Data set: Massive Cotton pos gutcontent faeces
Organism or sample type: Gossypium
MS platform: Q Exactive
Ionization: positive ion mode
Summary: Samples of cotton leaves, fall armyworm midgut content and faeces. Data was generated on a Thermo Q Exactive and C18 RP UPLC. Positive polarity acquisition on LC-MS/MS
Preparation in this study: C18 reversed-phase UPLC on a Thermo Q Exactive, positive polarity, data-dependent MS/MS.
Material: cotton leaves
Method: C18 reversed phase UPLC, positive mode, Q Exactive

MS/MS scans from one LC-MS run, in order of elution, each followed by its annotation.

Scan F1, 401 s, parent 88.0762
{"data": {"53.039": 3, "60.045": [96, "C2H6NO+"], "70.066": [100, "C4H8N+"], "71.013": 4, "71.050": [14, "C4H7O+"], "74.050": 2, "88.076": [76, "C4H10NO+ (precursor)"]}}
Identity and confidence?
Ion C4H10NO+, likely [M+H]+ of C4H9NO; structure open. Estimated probability 0.91.
Chance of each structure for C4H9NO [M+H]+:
- N-ethylacetamide, CCNC(C)=O 0.43
- 3-methylazetidin-2-ol, CC1CNC1O 0.06
- 1-methylazetidin-2-ol, CN1CCC1O 0.06
- 2-methylazetidin-2-ol, CC1(O)CCN1 0.04
- something else 0.41

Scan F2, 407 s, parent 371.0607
{"data": {"73.047": 11, "85.989": 5, "89.006": 5, "91.058": 9, "93.049": 6, "101.024": [6, "C4H5O3+"], "123.044": [14, "C7H7O2+"], "133.029": [8, "C8H5O2+"], "151.039": [9, "C8H7O3+"], "161.023": [10, "C9H5O3+"], "179.034": [100, "C9H7O4+"], "200.852": 5, "225.893": 6, "249.107": 5, "285.009": 12, "292.885": 5, "355.069": 9}}
Best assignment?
Ion C15H15O11+, likely [M+H]+ of C15H14O11; structure open. Estimated probability 0.97.

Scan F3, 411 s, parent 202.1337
{"data": {"55.935": 2, "59.061": [22, "C2H7N2+"], "88.029": 1, "88.969": 2, "98.076": 1, "114.972": 3, "128.951": 17, "130.008": 2, "132.084": 1, "144.081": [100, "C10H10N+"], "146.961": 5, "158.961": 5, "178.968": 2, "178.977": 2, "202.134": [44, "C12H16N3+ (precursor)"]}}
Which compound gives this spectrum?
Composition C12H16N3+; not identified further. Likely class: Indoles and derivatives. Estimated probability 1.00.
